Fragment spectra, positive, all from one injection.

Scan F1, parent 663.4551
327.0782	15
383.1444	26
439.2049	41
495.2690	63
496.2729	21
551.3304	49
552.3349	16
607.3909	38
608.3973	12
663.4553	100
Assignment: Neutral formula C42H63O4P ([M+H]+); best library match Tris(2,4-di-tert-butylphenyl)phosphate, SMILES CC(C)(C)c1ccc(OP(=O)(Oc2ccc(C(C)(C)C)cc2C(C)(C)C)Oc2ccc(C(C)(C)C)cc2C(C)(C)C)c(C(C)(C)C)c1. Retention time: 10.3 min.
Peak formulas, by exact mass: 327.0782 = C18H16O4P+ | 439.2049 = C26H32O4P+ | 551.3304 = C34H48O4P+ (C8H16 lost) | 607.3909 = C38H56O4P+ (C4H8 lost) | 663.4553 = C42H64O4P+ (precursor)

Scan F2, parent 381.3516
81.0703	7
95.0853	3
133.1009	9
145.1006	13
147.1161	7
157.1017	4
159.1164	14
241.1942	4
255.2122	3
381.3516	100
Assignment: Ion formula C28H45+; adduct and structure open. Likely class: Steroids and steroid derivatives. (p = 0.97). Retention time: 8.1 min.
Peak formulas, by exact mass: 81.0703 = C6H9+ | 95.0853 = C7H11+ | 133.1009 = C10H13+ | 145.1006 = C11H13+ | 147.1161 = C11H15+ | 157.1017 = C12H13+ | 159.1164 = C12H15+ | 241.1942 = C18H25+ (C10H20 lost) | 381.3516 = C28H45+ (precursor)

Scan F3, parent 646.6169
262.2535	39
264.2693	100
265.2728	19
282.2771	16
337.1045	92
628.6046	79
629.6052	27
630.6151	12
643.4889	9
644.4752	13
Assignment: ceramide; Cer 42:3;O2; C42H79NO3; [M+H]+. Retention time: 9.4 min.
Peak formulas, by exact mass: 262.2535 = C18H32N+ | 264.2693 = C18H34N+ | 628.6046 = C42H78NO2+ (H2O lost)

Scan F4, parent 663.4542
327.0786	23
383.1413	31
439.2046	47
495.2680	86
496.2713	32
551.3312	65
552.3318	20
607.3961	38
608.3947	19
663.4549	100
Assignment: Tris(2,4-di-tert-butylphenyl)phosphate, C42H63O4P, [M+H]+, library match (level 2). SMILES CC(C)(C)c1ccc(OP(=O)(Oc2ccc(C(C)(C)C)cc2C(C)(C)C)Oc2ccc(C(C)(C)C)cc2C(C)(C)C)c(C(C)(C)C)c1. Retention time: 10.3 min.
Peak formulas, by exact mass: 383.1413 = C22H24O4P+ | 439.2046 = C26H32O4P+ | 495.2680 = C30H40O4P+ (C12H24 lost) | 551.3312 = C34H48O4P+ (C8H16 lost) | 663.4549 = C42H64O4P+ (precursor)

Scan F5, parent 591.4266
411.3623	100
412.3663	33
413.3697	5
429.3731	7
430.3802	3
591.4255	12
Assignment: Likely formula C35H58O7 ([M+H]+, ion C35H59O7+). (p = 0.95). Retention time: 7.1 min.
Peak formulas, by exact mass: 411.3623 = C29H47O+ (C6H12O6 lost) | 429.3731 = C29H49O2+ (C6H10O5 lost) | 591.4255 = C35H59O7+ (precursor)
Ranked candidates for C35H58O7 [M+H]+: CCC(CCC(C)C1CCC2C3C(=O)C=C4CC(OC5OC(CO)C(O)C(O)C5O)CCC4(C)C3CCC12C)C(C)C: 0.47 | not listed: 0.53

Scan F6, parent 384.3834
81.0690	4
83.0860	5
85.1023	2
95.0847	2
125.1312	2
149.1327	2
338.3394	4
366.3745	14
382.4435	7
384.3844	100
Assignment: Ion formula C24H50NO2+; adduct and structure open. (p = 0.96). Retention time: 8.9 min.
Peak formulas, by exact mass: 81.0690 = C6H9+ | 83.0860 = C6H11+ | 95.0847 = C7H11+ | 149.1327 = C11H17+ | 366.3745 = C24H48NO+ (H2O lost) | 384.3844 = C24H50NO2+ (precursor)
Ranked candidates for C24H49NO2 [M+H]+: NAE 22:0, CCCCCCCCCCCCCCCCCCCCCC(=O)NCCO: 0.05 | 8-(hexadecylamino)octanoic acid, CCCCCCCCCCCCCCCCNCCCCCCCC(=O)O: 0.04 | not listed: 0.91

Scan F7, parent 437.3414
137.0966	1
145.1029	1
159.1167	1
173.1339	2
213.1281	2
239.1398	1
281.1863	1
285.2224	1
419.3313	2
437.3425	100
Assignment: Ion formula C30H45O2+; adduct and structure open. (p = 0.94). Retention time: 8.0 min.
Peak formulas, by exact mass: 137.0966 = C9H13O+ | 159.1167 = C12H15+ | 213.1281 = C15H17O+ | 285.2224 = C20H29O+ (C10H16O lost) | 419.3313 = C30H43O+ (H2O lost) | 437.3425 = C30H45O2+ (precursor)

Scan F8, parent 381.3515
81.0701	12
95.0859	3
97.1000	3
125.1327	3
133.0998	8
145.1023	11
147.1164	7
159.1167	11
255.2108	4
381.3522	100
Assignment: Ion formula C28H45+; adduct and structure open. (p = 0.97). Retention time: 8.1 min.
Peak formulas, by exact mass: 81.0701 = C6H9+ | 95.0859 = C7H11+ | 125.1327 = C9H17+ | 147.1164 = C11H15+ | 159.1167 = C12H15+ | 255.2108 = C19H27+ (C9H18 lost) | 381.3522 = C28H45+ (precursor)

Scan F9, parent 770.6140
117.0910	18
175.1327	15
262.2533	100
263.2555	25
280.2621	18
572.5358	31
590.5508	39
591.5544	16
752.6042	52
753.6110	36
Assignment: Likely formula C44H83NO9 ([M+H]+, ion C44H84NO9+). (p = 0.97). Retention time: 9.7 min.
Peak formulas, by exact mass: 117.0910 = C6H13O2+ | 175.1327 = C9H19O3+ | 262.2533 = C18H32N+ | 280.2621 = C18H34NO+ | 590.5508 = C38H72NO3+ (C6H12O6 lost) | 752.6042 = C44H82NO8+ (H2O lost) | 753.6110 = C44H83NO8+•

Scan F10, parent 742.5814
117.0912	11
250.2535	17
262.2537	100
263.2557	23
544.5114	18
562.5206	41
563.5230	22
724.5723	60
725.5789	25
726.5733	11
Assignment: Likely formula C42H79NO9 ([M+H]+, ion C42H80NO9+). Likely class: Sphingolipids. (p = 0.98). Retention time: 9.0 min.
Peak formulas, by exact mass: 117.0912 = C6H13O2+ | 250.2535 = C17H32N+ | 262.2537 = C18H32N+ | 544.5114 = C36H66NO2+ (C6H14O7 lost) | 562.5206 = C36H68NO3+ (C6H12O6 lost) | 724.5723 = C42H78NO8+ (H2O lost) | 725.5789 = C42H79NO8+•

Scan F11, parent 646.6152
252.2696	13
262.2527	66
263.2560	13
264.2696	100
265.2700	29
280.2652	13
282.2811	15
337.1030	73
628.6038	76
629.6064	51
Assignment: Lipid: Cer 42:3;O2 (C42H79NO3, [M+H]+). Sum composition; the individual chains are not resolved. Retention time: 9.4 min.
Peak formulas, by exact mass: 252.2696 = C17H34N+ | 262.2527 = C18H32N+ | 264.2696 = C18H34N+ | 628.6038 = C42H78NO2+ (H2O lost) | 629.6064 = C42H79NO2+•

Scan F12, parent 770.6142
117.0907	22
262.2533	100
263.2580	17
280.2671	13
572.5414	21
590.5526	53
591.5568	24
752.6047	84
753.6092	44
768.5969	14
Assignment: Likely formula C44H83NO9 ([M+H]+, ion C44H84NO9+). (p = 0.97). Retention time: 9.6 min.
Peak formulas, by exact mass: 117.0907 = C6H13O2+ | 262.2533 = C18H32N+ | 572.5414 = C38H70NO2+ (C6H14O7 lost) | 590.5526 = C38H72NO3+ (C6H12O6 lost) | 752.6047 = C44H82NO8+ (H2O lost) | 753.6092 = C44H83NO8+•

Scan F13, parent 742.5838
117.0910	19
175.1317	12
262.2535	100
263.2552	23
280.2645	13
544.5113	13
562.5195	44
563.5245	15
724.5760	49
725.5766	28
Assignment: Likely formula C42H79NO9 ([M+H]+, ion C42H80NO9+). (p = 0.97). Retention time: 9.1 min.
Peak formulas, by exact mass: 117.0910 = C6H13O2+ | 262.2535 = C18H32N+ | 280.2645 = C18H34NO+ | 544.5113 = C36H66NO2+ (C6H14O7 lost) | 562.5195 = C36H68NO3+ (C6H12O6 lost) | 725.5766 = C42H79NO8+•

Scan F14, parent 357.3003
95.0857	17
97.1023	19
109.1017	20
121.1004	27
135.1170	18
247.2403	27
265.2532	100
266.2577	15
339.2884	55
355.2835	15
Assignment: C21H40O4, [M+H]+: MG 18:1 or an isomer (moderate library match). Retention time: 7.2 min.
Peak formulas, by exact mass: 95.0857 = C7H11+ | 109.1017 = C8H13+ | 121.1004 = C9H13+ | 135.1170 = C10H15+ | 265.2532 = C18H33O+ (C3H8O3 lost) | 339.2884 = C21H39O3+ (H2O lost)

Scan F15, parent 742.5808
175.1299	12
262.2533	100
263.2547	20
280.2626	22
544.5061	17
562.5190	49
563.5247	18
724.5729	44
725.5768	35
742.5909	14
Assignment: Likely formula C42H79NO9 ([M+H]+, ion C42H80NO9+). (p = 0.95). Retention time: 9.0 min.
Peak formulas, by exact mass: 262.2533 = C18H32N+ | 280.2626 = C18H34NO+ | 562.5190 = C36H68NO3+ (C6H12O6 lost) | 724.5729 = C42H78NO8+ (H2O lost) | 725.5768 = C42H79NO8+• | 742.5909 = C42H80NO9+ (precursor)

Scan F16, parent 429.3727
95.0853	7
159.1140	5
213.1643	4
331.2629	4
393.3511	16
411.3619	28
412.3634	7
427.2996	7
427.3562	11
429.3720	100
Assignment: Ion formula C29H49O2+; adduct and structure open. (p = 0.99). Retention time: 7.5 min.
Peak formulas, by exact mass: 95.0853 = C7H11+ | 213.1643 = C16H21+ | 331.2629 = C22H35O2+ (C7H14 lost) | 393.3511 = C29H45+ (2 H2O lost) | 411.3619 = C29H47O+ (H2O lost) | 429.3720 = C29H49O2+ (precursor)

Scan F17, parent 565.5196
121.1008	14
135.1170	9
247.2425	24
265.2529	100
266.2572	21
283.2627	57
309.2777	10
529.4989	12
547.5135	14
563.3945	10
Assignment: Ion formula C36H69O4+; adduct and structure open. (p = 1.00). Retention time: 7.6 min.
Peak formulas, by exact mass: 121.1008 = C9H13+ | 135.1170 = C10H15+ | 247.2425 = C18H31+ | 265.2529 = C18H33O+ | 283.2627 = C18H35O2+ | 309.2777 = C20H37O2+ | 529.4989 = C36H65O2+ (2 H2O lost)

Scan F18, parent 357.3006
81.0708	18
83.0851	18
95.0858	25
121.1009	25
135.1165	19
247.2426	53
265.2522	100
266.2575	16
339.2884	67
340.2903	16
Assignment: [M+H]+ of MG 18:1, C21H40O4; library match, given at the level the spectrum supports. Retention time: 7.1 min.
Peak formulas, by exact mass: 81.0708 = C6H9+ | 83.0851 = C6H11+ | 95.0858 = C7H11+ | 121.1009 = C9H13+ | 135.1165 = C10H15+ | 247.2426 = C18H31+ (C3H10O4 lost) | 265.2522 = C18H33O+ (C3H8O3 lost) | 339.2884 = C21H39O3+ (H2O lost)

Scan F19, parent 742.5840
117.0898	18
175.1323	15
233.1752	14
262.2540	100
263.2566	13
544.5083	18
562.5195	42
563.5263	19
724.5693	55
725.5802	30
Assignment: Likely formula C42H79NO9 ([M+H]+, ion C42H80NO9+). (p = 0.97). Retention time: 9.0 min.
Peak formulas, by exact mass: 175.1323 = C9H19O3+ | 233.1752 = C12H25O4+ | 262.2540 = C18H32N+ | 544.5083 = C36H66NO2+ (C6H14O7 lost) | 562.5195 = C36H68NO3+ (C6H12O6 lost) | 724.5693 = C42H78NO8+ (H2O lost) | 725.5802 = C42H79NO8+•

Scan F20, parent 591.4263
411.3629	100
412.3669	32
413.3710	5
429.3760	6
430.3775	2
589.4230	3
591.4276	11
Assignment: Likely formula C35H58O7 ([M+H]+, ion C35H59O7+). (p = 0.95). Retention time: 7.2 min.
Peak formulas, by exact mass: 411.3629 = C29H47O+ (C6H12O6 lost)
Ranked candidates for C35H58O7 [M+H]+: CCC(CCC(C)C1CCC2C3C(=O)C=C4CC(OC5OC(CO)C(O)C(O)C5O)CCC4(C)C3CCC12C)C(C)C: 0.47 | not listed: 0.53

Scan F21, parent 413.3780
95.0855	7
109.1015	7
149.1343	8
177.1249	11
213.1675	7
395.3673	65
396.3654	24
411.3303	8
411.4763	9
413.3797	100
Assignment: Ion formula C29H49O+; adduct and structure open. Likely class: Steroids and steroid derivatives. (p = 0.99). Retention time: 7.8 min.
Peak formulas, by exact mass: 95.0855 = C7H11+ | 109.1015 = C8H13+ | 395.3673 = C29H47+ (H2O lost) | 413.3797 = C29H49O+ (precursor)
Ranked candidates for C29H48O [M+H]+: CC(C)CCCC(C)C1CCC2C3=CC=C4CCC(O)CCC4(C)C(CCC21C)C3: 0.08 | Conicasterol, C=C1C(O)CCC2(C)C1CCC1=C3CCC(C(C)CCC(C)C(C)C)C3(C)CCC12: 0.03 | not listed: 0.89

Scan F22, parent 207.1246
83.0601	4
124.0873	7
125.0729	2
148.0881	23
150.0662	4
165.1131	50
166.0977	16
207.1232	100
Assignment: Ion formula C10H15N4O+; adduct and structure open. (p = 1.00). Retention time: 9.6 min.
Peak formulas, by exact mass: 83.0601 = C4H7N2+ (C6H8N2O lost) | 124.0873 = C6H10N3+ (C4H5NO lost) | 150.0662 = C7H8N3O+ (C3H7N lost) | 165.1131 = C8H13N4+ (C2H2O lost) | 166.0977 = C8H12N3O+ (C2H3N lost) | 207.1232 = C10H15N4O+ (precursor)

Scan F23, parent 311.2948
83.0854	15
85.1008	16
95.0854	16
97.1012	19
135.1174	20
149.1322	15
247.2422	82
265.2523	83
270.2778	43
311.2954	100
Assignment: Likely formula C20H38O2 ([M+H]+, ion C20H39O2+). (p = 0.95). Retention time: 7.6 min.
Peak formulas, by exact mass: 83.0854 = C6H11+ | 85.1008 = C6H13+ | 95.0854 = C7H11+ | 97.1012 = C7H13+ | 135.1174 = C10H15+ (C10H24O2 lost) | 149.1322 = C11H17+ (C9H22O2 lost) | 247.2422 = C18H31+ (C2H8O2 lost) | 265.2523 = C18H33O+ (C2H6O lost) | 311.2954 = C20H39O2+ (precursor)

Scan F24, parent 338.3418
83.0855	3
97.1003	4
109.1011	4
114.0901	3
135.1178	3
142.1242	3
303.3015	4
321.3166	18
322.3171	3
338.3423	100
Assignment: Likely formula C22H43NO ([M+H]+, ion C22H44NO+). (p = 0.97). Retention time: 8.3 min.
Peak formulas, by exact mass: 83.0855 = C6H11+ | 97.1003 = C7H13+ | 109.1011 = C8H13+ | 321.3166 = C22H41O+ (NH3 lost) | 338.3423 = C22H44NO+ (precursor)

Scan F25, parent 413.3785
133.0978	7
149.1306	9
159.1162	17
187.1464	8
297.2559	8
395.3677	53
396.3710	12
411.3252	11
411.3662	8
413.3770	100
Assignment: Ion formula C29H49O+; adduct and structure open. (p = 0.99). Retention time: 7.8 min.
Peak formulas, by exact mass: 159.1162 = C12H15+ | 297.2559 = C22H33+ (C7H16O lost) | 395.3677 = C29H47+ (H2O lost) | 413.3770 = C29H49O+ (precursor)
Ranked candidates for C29H48O [M+H]+: 4,4-dimethyl-8,14-cholestadien-3beta-ol, CC(C)CCCC(C)C1CC=C2C3=C(CCC21C)C1(C)CCC(O)C(C)(C)C1CC3: 0.14 | CC(C)CCCC(C)C1CCC2C3=CC=C4CCC(O)CCC4(C)C(CCC21C)C3: 0.08 | not listed: 0.78

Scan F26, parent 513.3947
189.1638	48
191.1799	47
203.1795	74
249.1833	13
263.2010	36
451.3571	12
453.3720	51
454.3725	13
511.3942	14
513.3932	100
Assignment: Ion formula C33H53O4+; adduct and structure open. (p = 1.00). Retention time: 7.9 min.
Peak formulas, by exact mass: 189.1638 = C14H21+ | 191.1799 = C14H23+ | 203.1795 = C15H23+ | 249.1833 = C16H25O2+ | 263.2010 = C17H27O2+ | 451.3571 = C31H47O2+ (C2H6O2 lost) | 453.3720 = C31H49O2+ (C2H4O2 lost) | 513.3932 = C33H53O4+ (precursor)

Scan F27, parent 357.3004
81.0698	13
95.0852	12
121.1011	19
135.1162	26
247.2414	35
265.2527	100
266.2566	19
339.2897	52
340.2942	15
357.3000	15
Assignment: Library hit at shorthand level: MG 18:1 | C21H40O4 | [M+H]+. Retention time: 7.2 min.
Peak formulas, by exact mass: 81.0698 = C6H9+ | 95.0852 = C7H11+ | 121.1011 = C9H13+ | 135.1162 = C10H15+ | 247.2414 = C18H31+ (C3H10O4 lost) | 265.2527 = C18H33O+ (C3H8O3 lost) | 339.2897 = C21H39O3+ (H2O lost) | 357.3000 = C21H41O4+ (precursor)

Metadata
Source: Homo sapiens
Instrument: maXis
Material: feces
Title: Danone fermentation study
Tags: fecal, fermentation, fermented foods
MassIVE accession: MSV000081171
